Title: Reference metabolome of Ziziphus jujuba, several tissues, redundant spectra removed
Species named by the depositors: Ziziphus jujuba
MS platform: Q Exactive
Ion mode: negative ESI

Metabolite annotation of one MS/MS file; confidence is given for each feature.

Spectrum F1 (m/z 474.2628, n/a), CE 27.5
59.0137 1
61.9882 1
78.9591 100 O3P-
96.9698 7 H2O4P-
140.0121 5 C2H7NO4P-
152.9961 17 C3H6O5P-
171.0067 18 C3H8O6P-
196.0382 9 C5H11NO5P-
214.0484 2
277.2173 66 C18H29O2-
278.2209 8
400.2265 2
474.2628 73 C23H41NO7P- precursor
Assignment: Lipid: LPE 18:3 (C23H42NO7P, [M-H]-). Double-bond position and branching are not determined.

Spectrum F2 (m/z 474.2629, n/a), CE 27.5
59.0138 2
61.9884 1
78.9591 13 O3P-
140.0122 3
152.9962 2
171.0063 1
196.0383 1
214.0488 3
277.2172 100 C18H29O2-
278.2207 12
457.2591 1
474.2623 15 C23H41NO7P- precursor
Assignment: Lipid: LPE 18:3 (C23H42NO7P, [M-H]-).

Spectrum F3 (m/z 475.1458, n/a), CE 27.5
57.0345 83 C3H5O-
59.0139 6 C2H3O2-
71.0138 5 C3H3O2-
73.0296 2
85.0296 4
99.0453 29 C5H7O2-
101.0246 21 C4H5O3-
110.0014 2
111.0090 6 C5H3O3-
113.0245 5 C5H5O3-
119.0506 2
125.0247 19 C6H5O3-
133.0145 2
137.9957 3
139.0040 47
140.0089 2
152.0111 3
153.0196 61 C7H5O4-
154.0274 68 C7H6O4-•
155.0313 4
161.0252 3
161.0461 5 C6H9O5-
167.0352 9 C8H7O4-
168.0430 37 C8H8O4-•
169.0508 100 C8H9O4-
170.0539 4
209.0457 2
313.0932 2
331.1035 34 C14H19O9-
332.1072 4
355.0834 5 C19H15O7-
373.1141 24 C16H21O10-
374.1176 2
385.0936 4 C20H17O8- (loss of H10O5)
413.1465 5 C19H25O10- (loss of CH2O3)
475.1470 12 C20H27O13- precursor
Assignment: C20H27O13-; most likely C20H28O13 as [M-H]-. No structure assigned.

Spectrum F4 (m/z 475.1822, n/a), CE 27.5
59.0138 40 C2H3O2-
71.0138 4 C3H3O2-
83.0140 2
85.0297 2
89.0246 3
93.0347 3
101.0245 3
107.0142 2
113.0245 2
119.0505 8 C8H7O-
125.0249 2
135.0455 2
137.0247 4
139.0402 2
145.0300 3
146.0377 30 C9H6O2-•
146.0824 2
149.0253 2
161.0253 2
161.0462 2
161.0612 10 C10H9O2-
163.0404 2
164.0483 23 C9H8O3-•
165.0525 2
167.0353 3
179.0717 100 C10H11O3-
180.0752 7
187.0405 2
193.0144 2
235.0245 4
277.1222 2
313.0708 3
355.0825 24
356.0870 3
385.0932 17
386.0968 2
Assignment: Ion formula C21H31O12-; adduct and structure open.
Chance of each structure for C19H28O10 [M+CH3COO]-: COc1cc(C=CCO)ccc1OC(CO)COC1OC(CO)C(O)C(O)C1O 23%; COc1cc(C=CCOC(CO)COC2OC(CO)C(O)C(O)C2O)ccc1O 4%; other 73%

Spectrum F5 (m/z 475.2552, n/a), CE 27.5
58.0060 1
59.0138 100 C2H3O2-
60.0171 1
61.9885 2
71.0139 20 C3H3O2-
72.9932 1
85.0295 3
87.0088 1
89.0245 32 C3H5O3-
95.0142 1
101.0246 11 C4H5O3-
113.0247 10 C5H5O3-
119.0352 13 C4H7O4-
131.0353 2
143.0351 4
149.0456 2
161.0457 4
179.0563 16 C6H11O6-
415.2347 1
Assignment: Ion formula C23H39O10-; adduct and structure open.

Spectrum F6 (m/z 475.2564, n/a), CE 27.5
59.0138 2 C2H3O2-
72.0091 2 C2H2NO2-
74.0248 4 C2H4NO2-
107.0504 3 C7H7O-
119.0503 1
129.1037 11 C6H13N2O-
132.0586 2
133.0663 9 C9H9O-
134.0613 1
139.0881 2 C7H11N2O-
140.0722 2 C7H10NO2-
148.0771 3 C9H10NO-
150.0926 2 C9H12NO-
151.0878 1
155.0828 5 C7H11N2O2-
160.0772 2 C10H10NO-
179.0828 4 C9H11N2O2-
188.0717 2 C11H10NO2-
192.0907 4 C10H12N2O2-•
194.0826 2 C10H12NO3-
205.0984 9 C11H13N2O2-
221.0931 4 C11H13N2O3-
224.0806 4 C10H12N2O4-•
225.1612 1
232.0617 1
242.1876 11 C12H24N3O2-
249.0878 5 C12H13N2O4-
263.1764 3 C15H23N2O2-
266.1146 39 C12H16N3O4-
267.1182 4
376.2607 2 C21H34N3O3- (loss of C3HNO3)
414.2394 2 C23H32N3O4- (loss of CH3NO2)
431.2660 5 C23H35N4O4- (loss of CO2)
432.2696 1
458.2290 1
475.2563 100 C24H35N4O6- precursor
Assignment: C24H35N4O6-; most likely C24H36N4O6 as [M-H]-. No structure assigned.

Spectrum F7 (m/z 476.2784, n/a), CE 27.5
78.9591 7 O3P-
125.0611 1
140.0120 2
196.0381 1
214.0487 3
279.2328 100 C18H31O2-
280.2364 12
301.0360 1
476.2776 14 C23H43NO7P- precursor
Assignment: lysophosphatidylethanolamine; LPE 18:2; C23H44NO7P; [M-H]-.

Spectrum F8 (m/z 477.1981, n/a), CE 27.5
57.0345 2
58.0060 1
59.0138 100 C2H3O2-
61.9883 39
71.0139 28 C3H3O2-
72.9931 4 C2HO3-
73.0295 2
75.0088 7 C2H3O3-
83.0140 2
85.0296 13 C4H5O2-
87.0089 4 C3H3O3-
89.0246 28 C3H5O3-
95.0140 4
99.0089 7 C4H3O3-
101.0246 14 C4H5O3-
113.0247 18 C5H5O3-
119.0353 11 C4H7O4-
131.0352 2
143.0356 4
149.0461 2
161.0458 8 C6H9O5-
165.1287 5 C11H17O-
175.0250 2
179.0564 16 C6H11O6-
183.0451 1
183.1392 56 C11H19O2-
184.1424 4
227.1290 2
249.0614 7 C9H13O8-
267.0723 2
301.1667 3
415.1959 3
417.2494 8
418.2515 2
459.1857 2
477.1973 70 C21H33O12- precursor
Assignment: Ion formula C21H33O12-; adduct and structure open.

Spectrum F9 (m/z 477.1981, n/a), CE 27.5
59.0138 7 C2H3O2-
60.9931 13 CHO3-
61.9883 1
71.0139 4 C3H3O2-
85.0295 2
87.0089 1
88.0041 1
88.9882 100 C2HO4-
89.0246 19 C3H5O3-
89.9915 1
101.0245 2
111.0090 7 C5H3O3-
113.0246 2
121.0298 3
147.0459 1
241.0741 1
242.0802 1
255.0665 1
269.0809 2
282.0895 1
300.1003 3
301.1073 1
315.1244 2
377.1475 3
462.1533 5
Assignment: Ion formula C21H33O12-; adduct and structure open.

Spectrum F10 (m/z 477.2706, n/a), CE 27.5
57.0345 1
58.0061 1
59.0138 100 C2H3O2-
60.0172 2
61.9883 28
71.0139 25 C3H3O2-
72.9932 3
73.0296 2
75.0088 4
83.0139 1
85.0296 8 C4H5O2-
87.0089 4
89.0245 29 C3H5O3-
95.0142 2
99.0090 3
101.0246 13 C4H5O3-
113.0246 13 C5H5O3-
119.0352 12 C4H7O4-
131.0351 2
143.0354 4
149.0461 1
161.0457 6 C6H9O5-
165.1284 2
179.0563 15 C6H11O6-
183.0455 1
183.1391 27 C11H19O2-
184.1430 2
227.1292 2
249.0619 3
271.0266 2
299.0191 2
301.1652 1
314.0433 2
315.0493 2
415.1952 2
417.2491 4 C21H37O8- (loss of C2H4O2)
Assignment: Ion formula C23H41O10-; adduct and structure open. Class: Prenol lipids.

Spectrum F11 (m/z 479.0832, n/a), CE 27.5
57.0345 6 C3H5O-
59.0138 26 C2H3O2-
61.9883 9
71.0139 28 C3H3O2-
72.9932 5 C2HO3-
73.0295 4
75.0088 7 C2H3O3-
85.0296 5 C4H5O2-
87.0088 33 C3H3O3-
89.0244 11 C3H5O3-
96.9602 28
99.0091 6 C4H3O3-
101.0245 9 C4H5O3-
109.0295 4 C6H5O2-
113.0248 7 C5H5O3-
115.0039 53 C4H3O4-
119.0350 5 C4H7O4-
125.0246 50 C6H5O3-
135.0300 5 C4H7O5-
137.0246 8 C7H5O3-
149.0244 5 C8H5O3-
163.0040 4
165.0194 10 C8H5O4-
175.0250 100 C6H7O6-
176.0287 4
177.0194 32 C9H5O4-
191.0349 4 C10H7O4-
195.0665 15 C10H11O4-
202.9985 8
217.0142 9
303.0514 5 C15H11O7-
305.0661 11 C15H13O7-
323.0404 5 C14H11O9-
343.0459 14 C17H11O8-
381.1396 6
479.0834 8 C21H19O13- precursor
Assignment: C21H19O13-; most likely C21H20O13 as [M-H]-. No structure assigned.

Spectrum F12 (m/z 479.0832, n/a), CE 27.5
57.0347 1
59.0137 3
61.9883 2
65.0032 2
68.9984 2
71.0138 2
72.9932 1
83.0139 7 C4H3O2-
85.0294 2
89.0247 1
93.0348 2
101.0248 1
107.0139 3
109.0297 6 C6H5O2-
111.0094 1
125.0246 9 C6H5O3-
137.0246 4 C7H5O3-
149.0247 4
151.0039 22
153.0195 100 C7H5O4-
154.0232 4
161.0244 1
164.0115 2
167.0353 3
175.0042 1
177.0195 10 C9H5O4-
178.9988 1
195.0298 8 C9H7O5-
271.0237 2
281.0660 1
299.0207 3
316.0223 2
435.0929 10 C20H19O11- (loss of CO2)
436.0994 2
461.0738 3
479.0798 12 C21H19O13- precursor
Assignment: C21H19O13-; most likely C21H20O13 as [M-H]-. No structure assigned.

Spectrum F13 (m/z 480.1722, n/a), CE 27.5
57.0345 2
59.0138 17 C2H3O2-
61.9883 100
70.9178 1
70.9216 1
71.0138 11 C3H3O2-
72.9932 3
73.0295 1
75.0088 10 C2H3O3-
85.0296 13 C4H5O2-
87.0087 5 C3H3O3-
89.0247 2
95.0140 3
99.0089 6 C4H3O3-
101.0247 1
103.0041 1
113.0247 16 C5H5O3-
115.0039 2
117.0197 2
129.0191 1
167.1079 37 C10H15O2-
168.1109 2
175.0250 2
231.0508 2
249.0614 14 C9H13O8-
267.0714 3
399.1676 1
417.1766 100
418.1810 13
Assignment: Precursor ion composition C19H30NO13-; no structure assigned.

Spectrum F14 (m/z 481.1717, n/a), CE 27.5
59.0139 3
61.9883 3
71.0137 1
75.0088 3
89.0247 1
136.0172 1
151.0405 1
161.0245 3
163.0403 1
185.0604 1
212.0478 1
213.0558 9 C13H9O3-
214.0595 1
223.0404 2
224.0467 1
241.0507 57 C14H9O4-
242.0536 5
256.0741 41 C15H12O4-•
257.0773 4
271.0975 100 C16H15O4-
272.1008 10
319.1186 18 C17H19O6-
320.1211 2
Assignment: C23H29O11-; most likely C23H30O11 as [M-H]-. No structure assigned. Class: Stilbenes.
Chance of each structure for C23H30O11 [M-H]-: COc1cc(C(CO)C(O)c2ccc(OC3OC(CO)C(O)C(O)C3O)c(OC)c2)ccc1O 19%; COc1cc(C(O)C(CO)c2ccc(OC3OC(CO)C(O)C(O)C3O)c(OC)c2)ccc1O (in silico) 7%; other 74%

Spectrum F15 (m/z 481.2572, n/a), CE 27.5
78.9591 39 O3P-
96.9699 3
152.9961 58 C3H6O5P-
153.9996 1
171.0065 15 C3H8O6P-
227.0328 4
245.0432 100 C6H14O8P-
246.0470 4
253.2173 64 C16H29O2-
254.2203 6
481.2571 51 C22H42O9P- precursor
Assignment: Lipid: LPG 16:1 (C22H43O9P, [M-H]-).

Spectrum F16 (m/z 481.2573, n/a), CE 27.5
78.9591 49 O3P-
96.9697 4 H2O4P-
152.9960 82 C3H6O5P-
153.9999 1
171.0067 15 C3H8O6P-
227.0329 8 C6H12O7P-
245.0431 64 C6H14O8P-
246.0468 3
253.2171 41 C16H29O2-
254.2204 5
481.2567 100 C22H42O9P- precursor
Assignment: lysophosphatidylglycerol; LPG 16:1; C22H43O9P; [M-H]-. Double-bond position and branching are not determined.

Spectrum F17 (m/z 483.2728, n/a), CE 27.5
78.9591 18 O3P-
96.9699 2
152.9961 31 C3H6O5P-
171.0067 1
227.0327 4
245.0442 1
255.2329 100 C16H31O2-
256.2365 11
275.1289 1
483.2718 63 C22H44O9P- precursor
Assignment: [M-H]- of LPG 16:0, C22H45O9P (rule-based lipid annotation).

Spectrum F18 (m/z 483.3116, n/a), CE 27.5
60.9931 1 CHO3-
71.0503 1 C4H7O-
137.0611 1 C8H9O2-
367.2634 1
419.2966 1 C29H39O2- (loss of CH2O2 + H2O)
421.3110 5 C29H41O2- (loss of CH2O3)
422.3145 1
423.2908 1 C28H39O3- (loss of C2H4O2)
437.3058 1 C29H41O3- (loss of CH2O2)
439.3214 3 C29H43O3- (loss of CO2)
440.3269 1
445.2969 1 C27H41O5- (loss of C3H2)
465.3010 12 C30H41O4- (loss of H2O)
466.3043 3
483.3118 100 C30H43O5- precursor
Assignment: Ion formula C30H43O5-; adduct and structure open.
